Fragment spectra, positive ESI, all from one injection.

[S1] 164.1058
pk 55.0552 30 C4H7+ (C6H7NO lost); pk 58.0643 15 C3H8N+ (C7H6O lost); pk 67.0531 52 C5H7+ (C5H7NO lost); pk 69.0333 36 C4H5O+ (C6H9N lost); pk 77.0386 100 C6H5+ (C4H9NO lost); pk 78.0419 23; pk 79.0530 67 C6H7+ (C4H7NO lost); pk 80.0495 25 C5H6N+ (C5H8O lost); pk 80.0649 17; pk 96.0798 17 C6H10N+ (C4H4O lost); pk 103.0536 26 C8H7+ (C2H7NO lost); pk 105.0724 37; pk 106.0635 70; pk 107.0697 62; pk 110.0825 30; pk 120.0830 25; pk 136.1094 26; pk 148.0751 73 C9H10NO+ (CH4 lost)
Result: C10H14NO+; most likely C10H13NO as [M+H]+. No structure assigned. Eluted at 132 s.

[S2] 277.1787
pk 55.0183 100 C3H3O+; pk 55.0549 54 C4H7+; pk 57.0685 11 C4H9+; pk 67.0552 32 C5H7+; pk 79.0542 36 C6H7+ (C11H18O3 lost); pk 81.0706 79 C6H9+ (C11H16O3 lost); pk 83.0857 10 C6H11+ (C11H14O3 lost); pk 91.0544 29 C7H7+ (C10H18O3 lost); pk 93.0706 31 C7H9+ (C10H16O3 lost); pk 104.1072 12; pk 105.0721 9; pk 107.0871 21; pk 109.0631 11; pk 109.1021 8 C8H13+ (C9H12O3 lost); pk 125.0606 8 C7H9O2+ (C10H16O lost); pk 132.0994 10; pk 137.0607 16 C8H9O2+ (C9H16O lost); pk 201.0417 14
Result: Ion formula C17H25O3+; adduct and structure open. Eluted at 153 s.

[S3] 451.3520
pk 55.0178 13 C3H3O+; pk 56.0493 19 C3H6N+; pk 71.0502 37 C4H7O+; pk 81.0699 11 C6H9+; pk 95.0855 30 C7H11+; pk 97.0660 18 C6H9O+; pk 121.1004 15 C9H13+; pk 156.1372 14 C9H18NO+; pk 181.1583 20 C12H21O+; pk 198.1866 93 C12H24NO+; pk 199.1867 13; pk 359.3453 13; pk 377.3524 100 C24H45N2O+ (C2H2O3 lost); pk 378.3511 12; pk 405.3459 88 C25H45N2O2+ (CH2O2 lost); pk 406.3501 36; pk 423.3541 67 C25H47N2O3+ (CO lost); pk 424.3602 15
Result: Level 4: C26H46N2O4 | [M+H]+. Eluted at 180 s.

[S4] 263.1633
pk 55.0176 100 C3H3O+; pk 55.0556 60 C4H7+; pk 57.0320 20 C3H5O+; pk 58.0732 20; pk 67.0552 65 C5H7+ (C11H16O3 lost); pk 69.0707 17 C5H9+ (C11H14O3 lost); pk 72.0512 25; pk 77.0396 23 C6H5+ (C10H18O3 lost); pk 79.0525 56; pk 81.0693 50 C6H9+ (C10H14O3 lost); pk 83.0510 22; pk 91.0538 40 C7H7+ (C9H16O3 lost); pk 95.0464 37; pk 97.0265 22; pk 97.0630 17; pk 119.0854 18 C9H11+ (C7H12O3 lost); pk 131.0833 17; pk 196.9595 15
Result: Ion formula C16H23O3+; adduct and structure open. Eluted at 187 s.

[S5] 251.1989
pk 55.0176 100 C3H3O+ (C13H24O lost); pk 55.0544 62 C4H7+ (C12H20O2 lost); pk 56.0209 16; pk 57.0327 16 C3H5O+ (C13H22O lost); pk 57.0683 5 C4H9+ (C12H18O2 lost); pk 58.0754 5; pk 67.0550 27 C5H7+ (C11H20O2 lost); pk 69.0684 15 C5H9+ (C11H18O2 lost); pk 77.0370 8 C6H5+ (C10H22O2 lost); pk 79.0574 12; pk 81.0695 14 C6H9+ (C10H18O2 lost); pk 83.0867 9 C6H11+ (C10H16O2 lost); pk 91.0549 8 C7H7+ (C9H20O2 lost); pk 93.0701 18 C7H9+ (C9H18O2 lost); pk 95.0853 9 C7H11+ (C9H16O2 lost); pk 98.0591 8; pk 107.0827 5; pk 146.1079 6
Result: Ion formula C16H27O2+; adduct and structure open. Eluted at 189 s.

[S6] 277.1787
pk 55.0176 100 C3H3O+; pk 55.0532 31 C4H7+; pk 56.0203 9; pk 57.0309 8; pk 65.0387 12 C5H5+; pk 67.0536 24 C5H7+; pk 69.0700 8 C5H9+; pk 77.0391 10 C6H5+; pk 79.0535 17 C6H7+ (C11H18O3 lost); pk 81.0694 72 C6H9+ (C11H16O3 lost); pk 91.0589 8; pk 93.0698 8 C7H9+ (C10H16O3 lost); pk 95.0841 7 C7H11+ (C10H14O3 lost); pk 105.0675 8; pk 109.0639 25 C7H9O+ (C10H16O2 lost); pk 111.0422 7; pk 133.0997 7 C10H13+ (C7H12O3 lost); pk 137.0594 24 C8H9O2+ (C9H16O lost)
Result: Ion formula C17H25O3+; adduct and structure open. Eluted at 195 s.

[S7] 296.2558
pk 55.0182 49 C3H3O+; pk 55.0540 47 C4H7+; pk 57.0311 16; pk 57.0700 100 C4H9+; pk 67.0538 40 C5H7+; pk 69.0687 28 C5H9+; pk 71.0853 21 C5H11+; pk 79.0529 19 C6H7+; pk 81.0697 35 C6H9+; pk 83.0479 8 C5H7O+; pk 83.0864 18 C6H11+; pk 93.0696 22 C7H9+; pk 95.0859 23 C7H11+; pk 96.0788 7; pk 107.0841 10 C8H11+ (C10H23NO2 lost); pk 119.0822 10; pk 123.0773 8; pk 138.1057 6
Result: Ion formula C18H34NO2+; adduct and structure open. Eluted at 202 s.

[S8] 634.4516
pk 57.0706 25 C4H9+; pk 58.0729 8; pk 71.0858 67 C5H11+; pk 72.0896 9; pk 85.1023 25 C6H13+; pk 86.1057 9; pk 87.0445 16 C4H7O2+; pk 88.0471 9; pk 89.0601 100 C4H9O2+; pk 105.0722 7; pk 121.0642 34 C8H9O+; pk 133.0853 33 C6H13O3+; pk 147.0796 19 C10H11O+; pk 165.0927 7; pk 247.2059 25 C17H27O+; pk 248.2076 7; pk 291.2282 9; pk 317.1992 6
Result: Tentative: Nonoxynol-9 (C33H60O10, [M+NH4]+), CCCCCCCCCc1ccc(OCCOCCOCCOCCOCCOCCOCCOCCOCCO)cc1, or a close isomer. Class: Benzenoids > Phenol ethers. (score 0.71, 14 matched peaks). Eluted at 209 s.

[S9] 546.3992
pk 57.0693 68 C4H9+; pk 71.0855 88 C5H11+; pk 72.0870 8; pk 73.0664 11; pk 85.1006 29 C6H13+; pk 86.1025 7; pk 89.0597 100; pk 91.0539 11 C7H7+; pk 119.0825 10; pk 121.0654 48 C8H9O+; pk 133.0857 30; pk 147.0791 11 C10H11O+; pk 163.1119 7 C11H15O+; pk 165.0908 12 C10H13O2+; pk 247.2068 28 C17H27O+; pk 248.2050 8; pk 291.2300 8 C19H31O2+; pk 292.2308 8
Result: C29H56NO8+; most likely C29H52O8 as [M+NH4]+. No structure assigned. Class: Phenol ethers. Eluted at 209 s.
Chance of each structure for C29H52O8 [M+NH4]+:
CCCCCCCCCc1ccc(OCCOCCOCCOCCOCCOCCOCCO)cc1, p=0.49
CCCCCCC(C)(C)c1ccc(OCCOCCOCCOCCOCCOCCOCCO)cc1, p=0.06
CCC(C)CCC(CC)c1ccc(OCCOCCOCCOCCOCCOCCOCCO)cc1, p=0.05
CC(C)CCCCCCc1ccc(OCCOCCOCCOCCOCCOCCOCCO)cc1, p=0.03
something else, p=0.37

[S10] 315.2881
pk 55.0544 68 C4H7+; pk 57.0338 100 C3H5O+; pk 57.0704 17 C4H9+; pk 69.0691 30 C5H9+; pk 71.0869 5 C5H11+; pk 72.0413 3; pk 75.0447 7 C3H7O2+; pk 81.0707 6 C6H9+; pk 84.0848 3; pk 97.1028 3
Result: C19H39O3+; most likely C19H38O3 as [M+H]+. No structure assigned. Eluted at 235 s.

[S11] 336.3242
pk 55.0541 100 C4H7+; pk 57.0699 15 C4H9+; pk 58.0700 6; pk 67.0540 31 C5H7+; pk 69.0702 64 C5H9+; pk 70.0720 11; pk 71.0854 18 C5H11+; pk 81.0692 45 C6H9+; pk 83.0849 18 C6H11+; pk 86.0587 8 C4H8NO+; pk 91.0534 7 C7H7+; pk 93.0671 8; pk 95.0844 19 C7H11+; pk 97.0635 6 C6H9O+; pk 100.0755 7 C5H10NO+; pk 109.0990 13; pk 121.1019 7 C9H13+; pk 123.0261 7
Result: Ion formula C22H42NO+; adduct and structure open. Eluted at 239 s.

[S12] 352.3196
pk 55.0182 29 C3H3O+; pk 55.0543 79 C4H7+; pk 57.0343 22 C3H5O+; pk 57.0697 43 C4H9+; pk 67.0545 93 C5H7+; pk 68.0584 9; pk 69.0701 74 C5H9+; pk 70.0728 9; pk 71.0853 21 C5H11+; pk 79.0543 11 C6H7+; pk 81.0697 100 C6H9+; pk 83.0852 26 C6H11+; pk 93.0704 26 C7H9+; pk 95.0857 50 C7H11+; pk 96.0892 10; pk 107.0839 15; pk 109.0999 21 C8H13+; pk 121.1044 10
Result: Ion formula C22H42NO2+; adduct and structure open. Eluted at 247 s.

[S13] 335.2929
pk 53.0405 7; pk 55.0168 43 C3H3O+; pk 55.0546 98 C4H7+; pk 57.0321 10 C3H5O+; pk 57.0703 32 C4H9+; pk 67.0540 91 C5H7+; pk 69.0691 38 C5H9+; pk 71.0841 10 C5H11+; pk 79.0578 9; pk 81.0690 100 C6H9+; pk 82.0740 8; pk 83.0860 30 C6H11+; pk 91.0539 11 C7H7+; pk 93.0681 8; pk 95.0856 49 C7H11+; pk 97.0996 13 C7H13+; pk 109.0994 18; pk 317.3805 9
Result: Ion formula C22H39O2+; adduct and structure open. Eluted at 247 s.

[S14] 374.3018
pk 55.0545 30 C4H7+; pk 57.0704 100 C4H9+; pk 58.0670 19; pk 69.0676 22; pk 105.0681 51; pk 121.1008 12 C9H13+; pk 148.0719 12 C7H11NNaO+; pk 177.1575 17; pk 208.1386 20; pk 209.1184 18; pk 219.1061 9; pk 224.1456 11; pk 232.0887 11; pk 249.1686 20; pk 274.2561 20; pk 292.1943 20; pk 293.1831 26; pk 294.1358 18
Result: Ion formula C22H41NNaO2+; adduct and structure open. Another ion of the same compound would help confirm this. Eluted at 248 s.

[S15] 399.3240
pk 55.0535 21 C4H7+; pk 57.0676 5; pk 69.0343 5 C4H5O+; pk 69.0700 100 C5H9+; pk 70.0733 5; pk 73.0282 9 C3H5O2+; pk 81.0684 22 C6H9+; pk 84.0439 7; pk 93.0701 10 C7H9+; pk 95.0833 9; pk 103.0583 4; pk 105.0668 7; pk 112.0856 4; pk 133.0607 8; pk 147.0813 4 C10H11O+; pk 159.1179 8 C12H15+; pk 237.1620 4; pk 329.9507 4
Result: Ion formula C27H43O2+; adduct and structure open. Eluted at 263 s.

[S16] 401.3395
pk 55.0562 27; pk 57.0705 49 C4H9+; pk 67.0548 15 C5H7+; pk 69.0705 33 C5H9+; pk 71.0854 16 C5H11+; pk 81.0692 100 C6H9+; pk 83.0861 16 C6H11+; pk 93.0683 21 C7H9+; pk 95.0859 81 C7H11+; pk 97.1006 15 C7H13+; pk 105.0687 22 C8H9+; pk 107.0857 22 C8H11+; pk 109.1011 27 C8H13+; pk 119.0839 16 C9H11+; pk 133.1027 17; pk 145.1013 20 C11H13+; pk 157.1027 26; pk 175.1083 31
Result: C27H45O2+; most likely C27H44O2 as [M+H]+. No structure assigned. Class: Steroids and steroid derivatives. Eluted at 270 s.
Chance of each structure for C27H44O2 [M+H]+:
7-Oxocholesterol, CC(C)CCCC(C)C1CCC2C3C(=O)C=C4CC(O)CCC4(C)C3CCC12C, p=0.30
CC(C)CCCC(C)C1CCC2C3CCC4C(O)C(=O)C=CC4(C)C3CCC12C, p=0.10
7-Dehydrocholesterol 5,6-oxide, CC(C)CCCC(C)C1CCC2C3=CC4OC45CC(O)CCC5(C)C3CCC21C, p=0.09
alfacalcidol, C=C1C(=CC=C2CCCC3(C)C2CCC3C(C)CCCC(C)C)CC(O)CC1O, p=0.05
something else, p=0.46

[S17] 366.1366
pk 55.0530 18 C4H7+; pk 57.0693 11 C4H9+; pk 60.0433 11 C2H6NO+; pk 71.0498 6 C4H7O+; pk 71.0648 5; pk 84.0844 4; pk 87.0434 3; pk 95.0850 7 C7H11+; pk 96.0440 29 C5H6NO+; pk 97.0270 7 C5H5O2+; pk 97.0476 5; pk 98.0574 3; pk 126.0545 14 C6H8NO2+; pk 138.0548 100 C7H8NO2+; pk 139.0575 5; pk 144.0615 5; pk 160.1137 5; pk 236.1096 3
Result: C14H24NO10+; most likely C14H23NO10 as [M+H]+. No structure assigned. Class: Organooxygen compounds. Eluted at 273 s.
Chance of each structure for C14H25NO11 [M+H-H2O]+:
Glycan Lacto-N-biose, CC(=O)NC1C(O)OC(CO)C(O)C1OC1OC(CO)C(O)C(O)C1O, p=0.10
Gal.beta.1-4GlcNAc, CC(=O)NC1C(O)OC(CO)C(OC2OC(CO)C(O)C(O)C2O)C1O, p=0.05
beta-GlcpNAc-(1->6)-Galp, CC(=O)NC1C(OCC2OC(O)C(O)C(O)C2O)OC(CO)C(O)C1O, p=0.04
something else, p=0.81

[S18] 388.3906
pk 57.0701 5 C4H9+; pk 58.0654 48 C3H8N+; pk 91.0141 3; pk 91.0545 100 C7H7+; pk 92.0570 17; pk 105.0724 3; pk 149.0230 5; pk 296.3293 4; pk 296.3447 3; pk 297.3319 3
Result: N-Benzyldimethylstearyl ammonium, CCCCCCCCCCCCCCCCCC[N+](C)(C)Cc1ccccc1 or a close isomer (C27H50N, [M]+). Class: Benzene and substituted derivatives. Eluted at 280 s.
Chance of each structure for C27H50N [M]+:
N-Benzyldimethylstearyl ammonium, CCCCCCCCCCCCCCCCCC[N+](C)(C)Cc1ccccc1, p=0.92
something else, p=0.08

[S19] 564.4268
pk 55.0165 4 C3H3O+; pk 55.0519 3; pk 57.0705 18 C4H9+; pk 69.0685 4; pk 71.0859 6 C5H11+; pk 73.0303 4; pk 85.1005 7 C6H13+; pk 86.1017 3; pk 102.9853 28 C3H3O2S+; pk 120.9962 100 C3H5O3S+; pk 122.0005 5; pk 122.9925 4 C2H3O6+; pk 193.0191 2; pk 282.2766 20 C18H36NO+; pk 283.2835 4; pk 310.3096 19 C20H40NO+; pk 311.3104 3
Result: C30H62NO6S+; most likely C30H58O6S as [M+NH4]+. No structure assigned. Eluted at 292 s.
Chance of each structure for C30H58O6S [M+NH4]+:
Propanoic acid, 3,3'-sulfonylbis-, didodecyl ester, CCCCCCCCCCCCOC(=O)CCS(=O)(=O)CCC(=O)OCCCCCCCCCCCC, p=0.17
CCCCCCCCCCC(C)OC(=O)CCS(=O)(=O)CCC(=O)OC(C)CCCCCCCCCC (in silico), p=0.03
something else, p=0.80

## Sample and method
Study organism: Marine sponges, algae and tunicates
Study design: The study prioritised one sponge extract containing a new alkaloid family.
Run details: material: marine sponge n-BuOH extract; extract: n-BuOH partition of EtOH extract; method: UPLC-QTOF MS/MS, Agilent 6545
Title: Marine Specimens Lab
